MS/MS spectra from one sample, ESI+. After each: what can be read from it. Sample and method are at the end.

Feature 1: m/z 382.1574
# +++ (over 25%)
221.1061 [C15H13N2+] / 253.0783 [C15H13N2S+] / 382.1579 [precursor]
# ++ (5 to 25%)
81.0692 [C6H9+] / 85.0277 [C4H5O2+] / 95.0846 [C7H11+] / 156.1010 [C8H14NO2+] / 179.1417 [C12H19O+] / 210.0357 [C13H8NS+] / 279.0941
# + (up to 5%)
60.0803 [C3H10N+] / 67.0537 [C5H7+] / 69.0692 / 84.0800 / 109.1001 [C8H13+] / 119.0841 / 126.0634 / 247.1208
Assignment: C21H24N3O2S+; most likely C21H23N3O2S as [M+H]+. No structure assigned. Class: Benzothiazepines. Estimated probability 0.94. Retention time: 12.4 min.

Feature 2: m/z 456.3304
# +++ (over 25%)
85.0278 [C4H5O2+]
# ++ (5 to 25%)
60.0804 [C3H10N+] / 81.0693 [C6H9+] / 95.0848 [C7H11+] / 144.1011 [C7H14NO2+] / 315.2522
# + (up to 5%)
57.0695 / 83.0850 / 97.1005 / 109.1004 / 121.1004 / 123.0409 / 135.1162 / 233.2254 / 251.2359 [C17H31O+] / 279.2307 / 282.1756 / 287.2206
Assignment: Fragments are those of a acylcarnitine. Mass fits CAR 18:2;O2, C25H45NO6, as [M+H]+. Only the carbons, unsaturation and extra oxygens of the chain are known. Retention time: 12.4 min.

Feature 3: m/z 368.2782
# +++ (over 25%)
85.0277 [C4H5O2+] / 106.0644 [C7H8N+] / 120.0800 [C8H10N+] / 130.0643 [C9H8N+] / 158.0591 [C10H8NO+] / 200.0697
# ++ (5 to 25%)
60.0804 [C3H10N+] / 86.0311 / 100.0749 [C5H10NO+] / 132.0800 [C9H10N+] / 176.0697 [C10H10NO2+] / 182.0593 / 208.1112 / 246.0748 / 254.1167 / 305.1272 / 310.2727 [C19H36NO2+ (loss of C2H2O2)] / 323.1380
Assignment: Composition C21H38NO4+; not identified further. Estimated probability 1.00. Retention time: 12.4 min.

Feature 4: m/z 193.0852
# +++ (over 25%)
105.0691 [C8H9+ (loss of C3H4O3)] / 151.0745 [C9H11O2+ (loss of C2H2O)] / 165.0902 [C10H13O2+ (loss of CO)] / 193.0853 [precursor]
# ++ (5 to 25%)
79.0536 [C6H7+] / 91.0536 [C7H7+] / 95.0484 [C6H7O+ (loss of C5H6O2)] / 103.0535 [C8H7+ (loss of C3H6O3)] / 119.0849 [C9H11+ (loss of C2H2O3)] / 120.0562 / 121.0640 [C8H9O+ (loss of C3H4O2)] / 130.9239 / 133.0640 [C9H9O+ (loss of C2H4O2)] / 133.1003 / 135.0797 [C9H11O+ (loss of C2H2O2)] / 150.0666 / 178.0613 / 178.0772
Assignment: Composition C11H13O3+; not identified further. Estimated probability 1.00. Retention time: 12.4 min.

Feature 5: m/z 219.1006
# +++ (over 25%)
95.0483 [C6H7O+] / 105.0439 / 117.0690 [C9H9+] / 145.1002 [C11H13+ (loss of C2H2O3)] / 155.0846 [C12H11+ (loss of CH2O2 + H2O)] / 163.0743 [C10H11O2+ (loss of C3H4O)] / 173.0951 [C12H13O+ (loss of CH2O2)] / 219.1004 [precursor]
# ++ (5 to 25%)
77.0380 [C6H5+] / 91.0535 [C7H7+] / 107.0483 [C7H7O+] / 119.0846 [C9H11+] / 131.0846 [C10H11+ (loss of C3H4O3)] / 140.9995 / 146.0717 / 158.0717 / 191.1056 [C12H15O2+ (loss of CO)] / 203.1420
Assignment: Composition C13H15O3+; not identified further. Estimated probability 1.00. Retention time: 12.4 min.

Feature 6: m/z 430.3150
# +++ (over 25%)
85.0275 [C4H5O2+] / 430.3142 [precursor]
# ++ (5 to 25%)
60.0802 [C3H10N+] / 73.0460 / 91.0564 / 95.0845 [C7H11+] / 144.1007 [C7H14NO2+] / 167.0540 [C5H11O6+] / 287.2197 [C16H31O4+] / 360.0265
# + (up to 5%)
81.0690 [C6H9+] / 83.0848 [C6H11+] / 109.1001 [C8H13+] / 205.1941 / 223.2037 / 259.1891 [C14H27O4+] / 353.2286 / 361.0237
Assignment: [M+H]+ of CAR 16:1;O2, C23H43NO6 (rule-based lipid annotation). Retention time: 12.4 min.

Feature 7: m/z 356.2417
# +++ (over 25%)
72.0802 [C4H10N+] / 73.0462 / 85.0278 [C4H5O2+] / 91.0567 / 135.1160 [C10H15+] / 153.1265 [C10H17O+] / 286.0090 / 311.2925 / 356.2431 [precursor]
# ++ (5 to 25%)
60.0803 [C3H10N+] / 67.0537 [C5H7+] / 74.0456 / 79.0537 [C6H7+] / 90.0905 [C4H12NO+] / 93.0693 [C7H9+] / 107.0521 / 285.0080 / 341.1260
Assignment: Fragments are those of a acylcarnitine. Mass fits CAR 12:2;O, C19H33NO5, as [M+H]+. Retention time: 12.3 min.

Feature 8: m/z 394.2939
# +++ (over 25%)
85.0277 [C4H5O2+] / 394.2941 [precursor]
# ++ (5 to 25%)
55.0538 [C4H7+] / 60.0803 [C3H10N+] / 67.0538 [C5H7+] / 69.0694 [C5H9+] / 81.0692 [C6H9+] / 93.0692 [C7H9+] / 95.0848 [C7H11+] / 109.1003 [C8H13+] / 121.1003 [C9H13+] / 144.1012 [C7H14NO2+] / 184.0725
# + (up to 5%)
79.0536 [C6H7+] / 107.0848 [C8H11+] / 135.1159 [C10H15+] / 191.1788 / 335.2200
Assignment: acylcarnitine; CAR 16:3; C23H39NO4; [M+H]+. Retention time: 12.4 min.

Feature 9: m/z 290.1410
# +++ (over 25%)
56.0491 [C3H6N+] / 58.9946 [C2H3S+] / 67.0537 [C5H7+] / 76.0209 [C2H6NS+] / 86.0052 [C3H4NS+] / 91.0535 [C7H7+] / 93.0692 [C7H9+] / 97.0100 [C5H5S+] / 109.1004 [C8H13+] / 132.0106 [C4H6NO2S+] / 135.0796 [C9H11O+] / 151.0567 [C9H11S+] / 154.1218 [C9H16NO+] / 186.1480 [C10H20NO2+] / 212.1094 [C11H18NOS+ (loss of C2H6O3)] / 244.1353 [C12H22NO2S+ (loss of CH2O2)] / 273.1146 [C13H21O4S+ (loss of NH3)] / 290.1405 [precursor]
Assignment: C13H24NO4S+; most likely C13H23NO4S as [M+H]+. No structure assigned. Estimated probability 0.99. Retention time: 12.3 min.
Possible structures for C13H23NO4S [M+H]+ (probability): COC(=O)CCCCCCCC1NC(C(=O)O)CS1 (in silico) 19%; other 81%

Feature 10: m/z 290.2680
# +++ (over 25%)
88.0750 [C4H10NO+] / 242.2469 [C15H32NO+ (loss of CH4O2)] / 290.2681 [precursor]
# ++ (5 to 25%)
56.0491 [C3H6N+] / 57.0695 [C4H9+] / 58.0647 [C3H8N+] / 71.0850 [C5H11+] / 74.0594 [C3H8NO+] / 118.0854 [C5H12NO2+] / 122.0804 [C4H12NO3+]
# + (up to 5%)
60.0440 [C2H6NO+] / 81.0691 / 85.1005 / 86.0593 / 201.0537 / 267.1068 / 272.2574 [C16H34NO2+ (loss of H2O)] / 277.0913
Assignment: Composition C16H36NO3+; not identified further. Estimated probability 0.99. Retention time: 12.4 min.

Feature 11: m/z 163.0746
# +++ (over 25%)
79.0536 [C6H7+ (loss of C4H4O2)] / 91.0536 [C7H7+ (loss of C3H4O2)] / 95.0484 [C6H7O+ (loss of C4H4O)] / 107.0484 [C7H7O+ (loss of C3H4O)] / 117.0691 [C9H9+ (loss of CH2O2)] / 133.0276 [C8H5O2+ (loss of C2H6)] / 135.0433 [C8H7O2+ (loss of C2H4)]
# ++ (5 to 25%)
77.0380 [C6H5+ (loss of C4H6O2)] / 92.0250 [C6H4O+•] / 93.0692 [C7H9+ (loss of C3H2O2)] / 105.0328 [C7H5O+ (loss of C3H6O)] / 105.0440 / 107.0848 [C8H11+ (loss of C2O2)] / 115.0535 [C9H7+ (loss of CH4O2)] / 118.0770 [C9H10+•] / 119.0848 [C9H11+ (loss of CO2)] / 135.0796 [C9H11O+ (loss of CO)] / 163.0741 [precursor]
Assignment: Composition C10H11O2+; not identified further. Estimated probability 1.00. Retention time: 12.4 min.

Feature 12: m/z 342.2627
# +++ (over 25%)
85.0275 [C4H5O2+]
# ++ (5 to 25%)
60.0801 [C3H10N+] / 86.0309 / 284.1931
# + (up to 5%)
144.1008
Assignment: Level 3: CAR 12:1 | C19H35NO4 | [M+H]+. The chain is known only by its carbons and double bonds. Retention time: 12.4 min.

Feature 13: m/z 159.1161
# +++ (over 25%)
91.0535 [C7H7+ (loss of C5H8)] / 117.0691 [C9H9+ (loss of C3H6)]
# ++ (5 to 25%)
55.0538 [C4H7+] / 105.0691 [C8H9+ (loss of C4H6)] / 115.0535 [C9H7+ (loss of C3H8)] / 129.0691 [C10H9+ (loss of C2H6)] / 131.0848 [C10H11+ (loss of C2H4)] / 159.1161 [precursor]
# + (up to 5%)
116.0612 / 119.0848 / 130.0770 / 144.0927
Assignment: Composition C12H15+; not identified further. Possibly formed in the source. Estimated probability 0.99. Retention time: 12.4 min.

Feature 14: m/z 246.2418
# +++ (over 25%)
246.2417 [precursor]
# ++ (5 to 25%)
57.0696 [C4H9+] / 70.0647 / 88.0752 / 102.0908 / 106.0856 / 228.2312 [C14H30NO+ (loss of H2O)]
# + (up to 5%)
55.0539 / 58.0648 / 62.0597 / 71.0851 [C5H11+] / 85.1007 [C6H13+] / 184.2047 / 202.2158 [C12H28NO+ (loss of C2H4O)]
Assignment: Composition C14H32NO2+; not identified further. Estimated probability 1.00. Retention time: 12.3 min.

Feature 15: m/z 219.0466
# +++ (over 25%)
77.0380 [C6H5+ phenyl] / 95.0484 [C6H7O+] / 105.0439 / 140.9996 [C6H5O2S+ from *S(=O)(=O)c1ccccc1]
# ++ (5 to 25%)
173.0951 / 203.1421 / 219.0465 [precursor]
# + (up to 5%)
51.0226 / 71.0122 / 81.0691 / 93.0691 / 94.0405 / 103.0746 / 117.0691 / 121.1005 / 145.1004 / 159.1157 / 163.0744
Assignment: C12H10O2S, seen as [M+H]+; assigned to Diphenylsulfone, O=S(=O)(c1ccccc1)c1ccccc1. Class: Benzene and substituted derivatives. Estimated probability 0.92. Retention time: 12.4 min.
Possible structures for C12H10O2S [M+H]+ (probability): Diphenylsulfone, O=S(=O)(c1ccccc1)c1ccccc1 92%; other 8%

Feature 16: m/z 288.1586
# +++ (over 25%)
137.0592 [C8H9O2+] / 203.0697 [C12H11O3+ (loss of C5H11N)] / 288.1586 [precursor]
# ++ (5 to 25%)
69.0696 [C5H9+] / 112.0752 [C6H10NO+] / 115.0537 [C9H7+] / 143.0487 [C10H7O+] / 160.0514 / 171.0436 [C11H7O2+] / 175.0749 [C11H11O2+]
# + (up to 5%)
57.0697 / 84.0803 [C5H10N+] / 86.0960 / 88.0753 / 106.0858 [C4H12NO2+] / 147.0799 / 161.0591 [C10H9O2+] / 188.0462
Assignment: Composition C17H22NO3+; not identified further. Estimated probability 1.00. Retention time: 12.4 min.

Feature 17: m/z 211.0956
# +++ (over 25%)
151.0746 [C9H11O2+ (loss of C2H4O2)] / 165.0903 [C10H13O2+ (loss of CH2O2)]
# ++ (5 to 25%)
79.0536 [C6H7+] / 91.0536 [C7H7+] / 105.0692 [C8H9+] / 121.0640 [C8H9O+ (loss of C3H6O3)] / 135.0797 [C9H11O+ (loss of C2H4O3)] / 150.0668 / 193.0853 [C11H13O3+ (loss of H2O)] / 196.0989
# + (up to 5%)
95.0484 [C6H7O+] / 103.0535 [C8H7+] / 120.0563
Assignment: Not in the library, but it fragments like 46-dimethylcurvulinic acid (CC(=O)c1c(O)c(C)c(O)c(C)c1CC(=O)O) offset by -27.9949 = -CO. Likely C11H14O4, observed as [M+H]+. The scaffold is a hypothesis. Retention time: 12.4 min.

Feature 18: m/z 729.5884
# +++ (over 25%)
184.0726 [C5H15NO4P+]
# ++ (5 to 25%)
86.0957 [C5H12N+] / 124.9991 [C2H6O4P+] / 185.0759
# + (up to 5%)
60.0803
Assignment: Level 3: SM 36:2;O2 | C41H81N2O6P | [M+H]+. Sum composition; the individual chains are not resolved. Retention time: 12.4 min.

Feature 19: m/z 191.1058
# +++ (over 25%)
117.0691 [C9H9+ (loss of C3H6O2)] / 145.1005 [C11H13+ (loss of CH2O2)]
# ++ (5 to 25%)
91.0536 [C7H7+] / 105.0692 [C8H9+ (loss of C4H6O2)] / 107.0484 [C7H7O+ (loss of C5H8O)] / 115.0535 [C9H7+ (loss of C3H8O2)] / 118.0770 [C9H10+•] / 119.0848 [C9H11+ (loss of C3H4O2)] / 130.0770 / 163.0747 [C10H11O2+ (loss of C2H4)] / 191.1061 [precursor]
# + (up to 5%)
79.0536 / 93.0692 [C7H9+ (loss of C5H6O2)] / 107.0848 / 121.1004 / 131.0847 / 135.0797 / 143.0848
Assignment: Composition C12H15O2+; not identified further. Possibly formed in the source. Estimated probability 1.00. Retention time: 12.4 min.

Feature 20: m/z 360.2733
# +++ (over 25%)
85.0278 [C4H5O2+] / 360.2739 [precursor]
# ++ (5 to 25%)
60.0804 [C3H10N+] / 145.0487 [C6H9O4+] / 345.9761
# + (up to 5%)
55.0540 / 57.0696 / 69.0694 / 81.0693 / 83.0849 [C6H11+] / 88.0750 / 95.0849 / 103.0384 / 144.1009 / 163.1480 / 215.1166 / 283.1894 / 346.9728
Assignment: Fragments are those of a acylcarnitine. Mass fits CAR 12:0;O, C19H37NO5, as [M+H]+. Retention time: 12.4 min.

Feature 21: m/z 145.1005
# +++ (over 25%)
91.0535 [C7H7+ (loss of C4H6)] / 105.0691 [C8H9+ (loss of C3H4)] / 115.0535 [C9H7+ (loss of C2H6)] / 117.0691 [C9H9+ (loss of C2H4)] / 145.1004 [precursor]
# ++ (5 to 25%)
53.0382 [C4H5+ (loss of C7H8)] / 55.0175 / 71.0122 / 71.0486 / 84.9590 / 99.0433 / 116.0612 / 128.0612 / 129.0689 [C10H9+ (loss of CH4)] / 130.0767 [C10H10+•] / 143.0848
# + (up to 5%)
57.0331 / 103.0536 [C8H7+ (loss of C3H6)]
Assignment: Composition C11H13+; not identified further. Estimated probability 1.00. Co-elutes with scan 19, which gives this ion as a fragment: possibly formed in the source. Retention time: 12.4 min.

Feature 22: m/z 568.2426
# +++ (over 25%)
282.1113 [C17H16NO3+] / 287.1378 [C16H19N2O3+] / 299.1378 [C17H19N2O3+] / 568.2418 [precursor]
# ++ (5 to 25%)
184.0724 [C9H12O4+•] / 227.1167 [C14H15N2O+] / 264.1008 [C17H14NO2+] / 268.0964 / 271.1069 / 285.1220 [C16H17N2O3+] / 286.1298 [C16H18N2O3+•] / 300.1451 [C17H20N2O3+•] / 435.1924 [C30H27O3+] / 436.2005 / 490.2104 / 495.2134 [C32H31O5+ (loss of CH3N3O)] / 508.2217 / 550.2323
Assignment: C33H34N3O6+; most likely C33H33N3O6 as [M+H]+. No structure assigned. Class: Tetrapyrroles and derivatives. Estimated probability 0.90. Retention time: 12.3 min.

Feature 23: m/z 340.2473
# +++ (over 25%)
85.0276 [C4H5O2+]
# ++ (5 to 25%)
59.0724 / 60.0803 [C3H10N+] / 81.0691 [C6H9+] / 95.0847 [C7H11+] / 340.2473 [precursor]
# + (up to 5%)
58.0646 [C3H8N+] / 67.0536 / 137.1316 / 144.1009 / 161.1315 / 179.1419 / 281.1737
Assignment: CAR 12:2, C19H33NO4, [M+H]+; acylcarnitine by its class-specific fragments. The chain is known only by its carbons and double bonds. Retention time: 12.4 min.

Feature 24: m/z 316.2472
# +++ (over 25%)
77.0050 / 85.0277 [C4H5O2+] / 86.0311 / 88.0750 / 94.0314 / 256.2627
# ++ (5 to 25%)
57.0695 [C4H9+] / 60.0803 / 70.0645 / 71.0851 [C5H11+] / 87.0321 / 96.0437 / 102.0904 / 131.0483 [C9H7O+] / 152.0699 [C8H10NO2+] / 170.0806 [C8H12NO3+] / 188.0908 [C8H14NO4+] / 259.1795
Assignment: Composition C17H34NO4+; not identified further. Estimated probability 0.93. Retention time: 12.4 min.

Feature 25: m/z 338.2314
# +++ (over 25%)
85.0276 [C4H5O2+]
# ++ (5 to 25%)
60.0802 [C3H10N+] / 79.0535 [C6H7+] / 81.0691 [C6H9+] / 93.0690 [C7H9+] / 107.0846 [C8H11+] / 133.1003 [C10H13+] / 135.1159 [C10H15+] / 149.1315 [C11H17+] / 177.1263 [C12H17O+] / 279.1577 [C16H23O4+ (loss of C3H9N)] / 338.2317 [precursor]
# + (up to 5%)
57.0330 / 67.0536 / 95.0847 / 144.1008 [C7H14NO2+] / 157.0484 / 159.1158
Assignment: Lipid: CAR 12:3 (C19H31NO4, [M+H]+). Double-bond position and branching are not determined. Retention time: 12.3 min.

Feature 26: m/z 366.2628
# +++ (over 25%)
85.0277 [C4H5O2+]
# ++ (5 to 25%)
60.0803 [C3H10N+] / 79.0536 [C6H7+] / 81.0693 [C6H9+] / 93.0692 [C7H9+] / 121.1003 [C9H13+] / 144.1009 [C7H14NO2+] / 163.1472 [C12H19+] / 366.2635 [precursor]
# + (up to 5%)
57.0330 / 57.0694 / 67.0536 / 69.0693 / 95.0848 / 107.0847 [C8H11+] / 138.0538 / 307.1889 [C18H27O4+ (loss of C3H9N)] / 348.2616
Assignment: Lipid: CAR 14:3 (C21H35NO4, [M+H]+). The chain is known only by its carbons and double bonds. Retention time: 12.4 min.

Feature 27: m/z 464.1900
# +++ (over 25%)
203.0694 [C12H11O3+] / 288.1582 [C17H22NO3+]
# ++ (5 to 25%)
137.0591 [C8H9O2+] / 346.1899 / 464.1960
# + (up to 5%)
84.0803 / 85.0279 [C4H5O2+] / 86.0960 / 112.0751 / 175.0747
Assignment: Composition C23H30NO9+; not identified further. Estimated probability 1.00. Retention time: 12.3 min.

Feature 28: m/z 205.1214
# +++ (over 25%)
91.0536 [C7H7+] / 107.0484 [C7H7O+ (loss of C6H10O)] / 117.0691 [C9H9+ (loss of C4H8O2)] / 119.0848 [C9H11+ (loss of C4H6O2)] / 159.1161 [C12H15+ (loss of CH2O2)] / 163.0746 [C10H11O2+ (loss of C3H6)]
# ++ (5 to 25%)
55.0539 [C4H7+] / 105.0692 [C8H9+] / 118.0770 / 131.0848 [C10H11+ (loss of C3H6O2)] / 135.0797 [C9H11O+ (loss of C4H6O)] / 145.1005 [C11H13+ (loss of C2H4O2)] / 177.0903 [C11H13O2+ (loss of C2H4)]
# + (up to 5%)
79.0536 / 115.0536 [C9H7+ (loss of C4H10O2)] / 121.0641 / 129.0691 / 205.1217 [precursor]
Assignment: Composition C13H17O2+; not identified further. Possibly formed in the source. Estimated probability 1.00. Retention time: 12.4 min.

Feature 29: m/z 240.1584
# +++ (over 25%)
55.0538 [C4H7+] / 57.0694 [C4H9+] / 58.0647 / 69.0693 [C5H9+] / 83.0848 [C6H11+] / 97.1005 [C7H13+] / 194.1167 [C11H16NO2+ (loss of C2H6O)]
# ++ (5 to 25%)
71.0850 [C5H11+] / 81.0694 [C6H9+] / 95.0849 [C7H11+] / 107.0485 [C7H7O+] / 152.0695 [C8H10NO2+ (loss of C5H12O)] / 159.1160 [C12H15+ (loss of CH7NO3)] / 163.0740 [C10H11O2+ (loss of C3H11NO)] / 194.9857 / 205.1212 [C13H17O2+ (loss of H2O + NH3)] / 222.1122 / 225.1001
Assignment: Composition C13H22NO3+; not identified further. Estimated probability 1.00. Retention time: 12.4 min.

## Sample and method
Species: Homo sapiens
MS platform: Orbitrap Fusion Lumos
Sample metadata: method: C18 HSS T3, positive mode; material: plasma (NIST SRM 1950); extract: cold ethanol protein precipitation
Title: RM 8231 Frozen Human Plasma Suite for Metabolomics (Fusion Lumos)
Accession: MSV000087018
